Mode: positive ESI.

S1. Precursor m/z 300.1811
strong (>30%): 223.1331 [C13H19O3+ loss of C2H7NO2] 265.1437 [C15H21O4+ loss of H2O + NH3] 283.1542 [C15H23O5+ loss of NH3]
medium (5-30%): 85.0286 [C4H5O2+] 107.0856 [C8H11+] 111.0805 [C7H11O+] 113.0598 [C6H9O2+] 113.0961 [C7H13O+] 123.0805 [C8H11O+] 125.0963 [C8H13O+] 140.1435 155.1067 [C9H15O2+] 181.0862 [C10H13O3+] 181.1222 [C11H17O2+] 198.1360 205.1225 [C13H17O2+ loss of C2H9NO3] 207.1016 [C12H15O3+ loss of C3H11NO2] 212.1154 225.1124 [C12H17O4+ loss of C3H9NO] 241.1428 [C13H21O4+ loss of C2H5NO] 247.1333 [C15H19O3+ loss of 2 H2O + NH3] 254.1987 282.1937
weak (<5%): 95.0857 97.0649 [C6H9O+] 129.0548 137.0962 153.0912 [C9H13O2+] 163.1119 [C11H15O+] 165.0911 [C10H13O2+] 177.1275 187.1119 195.1380 211.1118 219.1382 [C14H19O2+ loss of CH7NO3] 224.1155
Interpretation: The ion is C15H26NO5+. It comes off at 396 s.

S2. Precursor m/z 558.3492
strong (>30%): 89.0599 [C4H9O2+] 99.0442 [C5H7O2+] 133.0860 [C6H13O3+]
medium (5-30%): 81.0701 [C6H9+] 87.0442 [C4H7O2+] 99.0806 [C6H11O+] 117.0548 [C5H9O3+] 143.1069 [C8H15O2+] 177.1123 [C8H17O4+] 303.1808 [C15H27O6+] 347.2068 391.2328 541.3231 [C25H49O12+ loss of NH3]
weak (<5%): 79.0545 83.0857 103.0755 107.0706 107.0857 113.0962 131.0704 143.0706 151.0971 155.1074 161.0816 171.1021 175.0972 187.1330 [C10H19O3+] 195.1226 215.1272 231.1237 231.1598 239.1490 249.1339 259.1546 275.1849 469.3022
Interpretation: Ion C25H52NO12+, likely [M+NH4]+ of C25H48O12; structure open. It comes off at 396 s.

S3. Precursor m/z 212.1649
strong (>30%): 81.0701 [C6H9+] 83.0857 [C6H11+] 93.0700 [C7H9+] 149.1326 [C11H17+ loss of CH5NO2] 166.1592 [C11H20N+ loss of CH2O2] 212.1644 [precursor]
medium (5-30%): 79.0545 [C6H7+] 86.0602 [C4H8NO+] 95.0856 [C7H11+] 96.0809 [C6H10N+] 97.0649 [C6H9O+] 97.1013 [C7H13+] 100.0758 [C5H10NO+] 107.0856 [C8H11+] 109.1013 [C8H13+] 110.0966 [C7H12N+] 111.0806 [C7H11O+] 114.0915 [C6H12NO+ loss of C6H10O] 121.1013 [C9H13+ loss of C3H9NO2] 135.1169 [C10H15+ loss of C2H7NO2] 159.1170 [C12H15+ loss of 2 H2O + NH3] 167.1431 [C11H19O+ loss of CH3NO] 177.1276 [C12H17O+ loss of H2O + NH3] 184.1697 [C11H22NO+ loss of CO] 194.1539 [C12H20NO+ loss of H2O]
weak (<5%): 84.0810 85.0650 [C5H9O+] 91.0543 123.1169 [C9H15+ loss of C3H7NO2] 124.1123 [C8H14N+ loss of C4H8O2] 125.0962 125.1325 [C9H17+ loss of C3H5NO2] 128.1070 [C7H14NO+ loss of C5H8O] 133.1013 142.1592 195.1380
Interpretation: The ion is C12H22NO2+. It comes off at 396 s.

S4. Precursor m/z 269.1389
strong (>30%): 251.1281 [C14H19O4+ loss of H2O] 269.1384 [precursor]
medium (5-30%): 83.0493 [C5H7O+] 93.0701 [C7H9+] 97.0649 [C6H9O+] 107.0857 [C8H11+] 109.0649 [C7H9O+] 111.0442 [C6H7O2+] 111.0805 [C7H11O+] 121.1013 [C9H13+] 123.0806 [C8H11O+] 127.0755 [C7H11O2+] 135.1170 [C10H15+] 139.0756 [C8H11O2+] 149.0600 [C9H9O2+] 151.0391 [C8H7O3+] 167.0704 [C9H11O3+] 177.1275 [C12H17O+ loss of C2H4O4] 185.0812 [C9H13O4+ loss of C5H8O] 191.1071 [C12H15O2+ loss of C2H6O3] 197.0810 [C10H13O4+ loss of C4H8O] 205.1226 [C13H17O2+ loss of CH2O2 + H2O] 207.1383 [C13H19O2+ loss of CH2O3] 209.1173 [C12H17O3+ loss of C2H4O2] 223.1330 [C13H19O3+ loss of CH2O2] 233.1175 [C14H17O3+ loss of 2 H2O]
weak (<5%): 95.0857 [C7H11+] 109.1014 [C8H13+] 115.0756 [C6H11O2+] 145.1015 [C11H13+] 149.0964 [C10H13O+] 159.1169 [C12H15+] 163.1119 [C11H15O+] 165.0914 [C10H13O2+] 179.0703 [C10H11O3+ loss of C4H10O2] 233.1531
Interpretation: The ion is C14H21O5+. It comes off at 398 s.

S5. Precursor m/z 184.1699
strong (>30%): 83.0858 [C6H11+] 93.0700 [C7H9+ loss of C4H13NO] 97.0651 [C6H9O+ loss of C5H13N] 111.0806 [C7H11O+ loss of C4H11N] 124.0840 149.1327 [C11H17+ loss of H2O + NH3] 167.1432 [C11H19O+ loss of NH3] 184.1698 [precursor]
medium (5-30%): 81.0701 [C6H9+] 86.0603 [C4H8NO+ loss of C7H14] 95.0856 [C7H11+ loss of C4H11NO] 96.0891 97.1013 [C7H13+ loss of C4H9NO] 98.9843 100.0760 [C5H10NO+ loss of C6H12] 105.0701 106.0733 107.0856 [C8H11+ loss of C3H11NO] 108.0891 109.1013 [C8H13+ loss of C3H9NO] 110.9901 113.9642 114.0914 [C6H12NO+ loss of C5H10] 120.0892 121.1013 [C9H13+ loss of C2H9NO] 123.0805 123.1169 [C9H15+ loss of C2H7NO] 125.0962 [C8H13O+ loss of C3H9N] 125.1326 [C9H17+ loss of C2H5NO] 126.0996 128.1073 [C7H14NO+ loss of C4H8] 138.0998 142.1589 [C9H20N+ loss of C2H2O] 143.1435 [C9H19O+ loss of C2H3N] 148.1205 166.0955
Interpretation: The ion is C11H22NO+. It comes off at 399 s.
Candidates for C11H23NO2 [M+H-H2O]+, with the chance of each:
3-hydroxyundecanamide, CCCCCCCCC(O)CC(N)=O, p=0.05
something else, p=0.95

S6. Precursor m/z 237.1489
strong (>30%): 237.1487 [precursor]
medium (5-30%): 109.0649 [C7H9O+] 121.0649 [C8H9O+] 123.0806 [C8H11O+] 137.0599 [C8H9O2+] 159.1171 [C12H15+ loss of C2H6O3] 163.0755 [C10H11O2+ loss of C4H10O] 177.1275 [C12H17O+ loss of C2H4O2] 181.0860 [C10H13O3+ loss of C4H8] 219.1381 [C14H19O2+ loss of H2O]
weak (<5%): 93.0700 [C7H9+] 95.0493 [C6H7O+] 97.0649 [C6H9O+] 99.0442 [C5H7O2+] 105.0700 [C8H9+] 107.0856 [C8H11+] 119.0856 [C9H11+] 121.1013 [C9H13+] 131.0856 [C10H11+] 133.1013 [C10H13+] 135.0806 [C9H11O+] 135.1169 [C10H15+] 137.0961 [C9H13O+] 139.0755 [C8H11O2+ loss of C6H10O] 149.0962 [C10H13O+ loss of C4H8O2] 151.0755 [C9H11O2+ loss of C5H10O] 153.0910 [C9H13O2+ loss of C5H8O] 161.0962 [C11H13O+ loss of C3H8O2] 173.1327 [C13H17+ loss of CH2O2 + H2O] 177.0915 [C11H13O2+ loss of C3H8O] 179.0705 [C10H11O3+ loss of C4H10] 179.1067 [C11H15O2+ loss of C3H6O] 191.1070 [C12H15O2+ loss of C2H6O] 191.1431 [C13H19O+ loss of CH2O2] 201.1275 [C14H17O+ loss of 2 H2O] 219.1035
Interpretation: The ion is C14H21O3+. It comes off at 400 s.

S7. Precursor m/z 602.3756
strong (>30%): 89.0599 [C4H9O2+] 99.0442 [C5H7O2+] 133.0860 [C6H13O3+]
medium (5-30%): 81.0702 [C6H9+] 87.0442 [C4H7O2+] 99.0806 [C6H11O+] 117.0547 [C5H9O3+] 143.1069 [C8H15O2+] 177.1123 [C8H17O4+] 303.1804 [C15H27O6+] 585.3499 [C27H53O13+ loss of NH3]
weak (<5%): 79.0546 83.0858 85.0650 103.0755 107.0703 113.0964 117.0910 131.0703 143.0703 151.0969 161.0813 175.0966 187.1327 [C10H19O3+] 195.1234 205.1077 215.1284 221.1390 231.1232 231.1593 239.1484 259.1553 283.1759 347.2069 391.2333 435.2606
Interpretation: Ion C27H56NO13+, likely [M+NH4]+ of C27H52O13; structure open. It comes off at 401 s.

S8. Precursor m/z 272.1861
strong (>30%): 81.0701 [C6H9+] 95.0857 [C7H11+] 107.0855 [C8H11+] 111.0440 [C6H7O2+] 113.0599 [C6H9O2+] 167.1431 [C11H19O+] 195.1383 [C12H19O2+ loss of C2H7NO2] 209.1168 [C12H17O3+ loss of C2H9NO] 219.1384 [C14H19O2+ loss of 2 H2O + NH3] 223.1332 [C13H19O3+ loss of CH7NO] 237.1486 [C14H21O3+ loss of H2O + NH3] 240.1591 [C13H22NO3+ loss of CH4O] 241.1436 [C13H21O4+ loss of CH5N] 245.1750 [C13H25O4+ loss of HCN] 255.1238 255.1591 [C14H23O4+ loss of NH3]
medium (5-30%): 83.0493 [C5H7O+] 93.0702 [C7H9+] 109.1012 [C8H13+] 121.1012 [C9H13+] 123.1168 [C9H15+] 125.0960 [C8H13O+] 127.0754 [C7H11O2+] 133.1013 [C10H13+] 149.1329 [C11H17+] 155.1067 [C9H15O2+] 159.1171 [C12H15+] 163.1481 [C12H19+] 173.1330 [C13H17+ loss of CH9NO4] 177.1280 [C12H17O+ loss of C2H9NO3] 191.1436 [C13H19O+ loss of CH7NO3] 195.1027 [C11H15O3+ loss of C3H11NO] 205.1225 [C13H17O2+ loss of CH9NO2] 226.1798 [C13H24NO2+ loss of CH2O2] 237.1125 254.1908
Interpretation: The ion is C14H26NO4+. It comes off at 402 s.

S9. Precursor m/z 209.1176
strong (>30%): 109.1013 [C8H13+] 113.0598 [C6H9O2+ loss of C6H8O] 121.1013 [C9H13+ loss of C3H4O3] 149.0963 [C10H13O+ loss of C2H4O2] 191.1067 [C12H15O2+ loss of H2O]
medium (5-30%): 93.0700 [C7H9+] 95.0492 [C6H7O+] 97.0649 [C6H9O+] 105.0700 [C8H9+] 107.0856 [C8H11+] 111.0442 [C6H7O2+ loss of C6H10O] 145.1013 [C11H13+ loss of CH2O2 + H2O] 151.1118 [C10H15O+ loss of C2H2O2] 163.1119 [C11H15O+ loss of CH2O2] 173.0963 [C12H13O+ loss of 2 H2O] 191.1430
weak (<5%): 81.0701 91.0543 95.0856 99.0441 109.0650 119.0857 123.0805 [C8H11O+ loss of C4H6O2] 123.1169 125.0598 131.0855 [C10H11+ loss of C2H6O3] 133.1011 135.0804 [C9H11O+ loss of C3H6O2] 135.1170 139.1118 149.0234 149.1323 151.0755 [C9H11O2+ loss of C3H6O] 167.1068 [C10H15O2+ loss of C2H2O] 173.1324 209.1165 [precursor]
Interpretation: The ion is C12H17O3+. It comes off at 402 s.

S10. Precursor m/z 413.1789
strong (>30%): 227.0892 [C9H16NaO5+] 413.1786 [precursor]
medium (5-30%): 111.0442 [C6H7O2+] 187.0966 [C9H15O4+] 245.1386 [C12H21O5+] 267.1205 [C12H20NaO5+]
weak (<5%): 83.0493 101.0598 [C5H9O2+] 129.0547 [C6H9O3+] 147.0654 169.0473 [C6H10NaO4+] 169.0862 [C9H13O3+] 191.0683 209.0786 [C9H14NaO4+] 285.1307
Interpretation: Ion C18H30NaO9+, likely [M+Na]+ of C18H30O9; structure open. It comes off at 403 s.

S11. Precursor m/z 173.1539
strong (>30%): 81.0701 [C6H9+ loss of C4H12O2] 95.0857 [C7H11+ loss of C3H10O2] 99.0806 [C6H11O+ loss of C4H10O] 117.0911 [C6H13O2+ loss of C4H8] 122.0194 145.1013 150.0143
medium (5-30%): 75.0445 [C3H7O2+ loss of C7H14] 79.0545 [C6H7+ loss of C4H14O2] 85.0649 [C5H9O+ loss of C5H12O] 91.0545 93.0700 [C7H9+ loss of C3H12O2] 97.0649 99.0033 99.0444 101.0963 [C6H13O+ loss of C4H8O] 105.0700 109.1012 [C8H13+ loss of C2H8O2] 113.0598 113.0961 [C7H13O+ loss of C3H8O] 115.1123 [C7H15O+ loss of C3H6O] 117.0701 119.0858 123.0805 127.0754 129.0702 130.0781 131.0856 132.0037 137.1325 [C10H17+ loss of 2 H2O] 141.0913 155.1069 155.1432 [C10H19O+ loss of H2O] 158.1092 159.1015 173.1533 [precursor]
Interpretation: Ion C10H21O2+, likely [M+H]+ of C10H20O2; structure open. It comes off at 404 s.

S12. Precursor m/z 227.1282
strong (>30%): 109.1013 [C8H13+] 121.1013 [C9H13+] 123.0805 [C8H11O+]
medium (5-30%): 81.0702 [C6H9+] 83.0494 [C5H7O+] 85.0650 [C5H9O+] 93.0700 [C7H9+] 95.0857 [C7H11+] 97.0649 [C6H9O+] 107.0856 [C8H11+] 109.0649 [C7H9O+] 111.0441 [C6H7O2+] 113.0598 [C6H9O2+] 123.1170 [C9H15+] 127.1119 [C8H15O+] 133.1013 [C10H13+ loss of C2H6O4] 135.0806 [C9H11O+ loss of C3H8O3] 139.1118 [C9H15O+ loss of C3H4O3] 145.1012 [C11H13+ loss of CH6O4] 149.0963 [C10H13O+ loss of C2H6O3] 149.1327 [C11H17+ loss of CH2O4] 150.0995 151.1118 [C10H15O+ loss of C2H4O3] 163.1119 [C11H15O+ loss of CH2O2 + H2O] 167.1069 [C10H15O2+ loss of C2H4O2] 169.0861 [C9H13O3+ loss of C3H6O] 173.1326 181.1225 [C11H17O2+ loss of CH2O2] 191.1066 [C12H15O2+ loss of 2 H2O] 191.1431 192.1102 209.1175 [C12H17O3+ loss of H2O] 209.1533 227.1298 [precursor]
weak (<5%): 105.0700 [C8H9+] 147.1168 [C11H15+ loss of CH4O4]
Interpretation: Ion C12H19O4+, likely [M+H]+ of C12H18O4; structure open. It comes off at 404 s.

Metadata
Source given for the study: environmental samples
MS platform: Q Exactive
Preparation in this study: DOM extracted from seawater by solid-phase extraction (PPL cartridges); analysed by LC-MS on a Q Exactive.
This injection: extract: solid-phase extraction (PPL); setting: coral reef; material: coral reef seawater dissolved organic matter; method: Q Exactive LC-MS
Project: DOM - Curacao Coral Reef
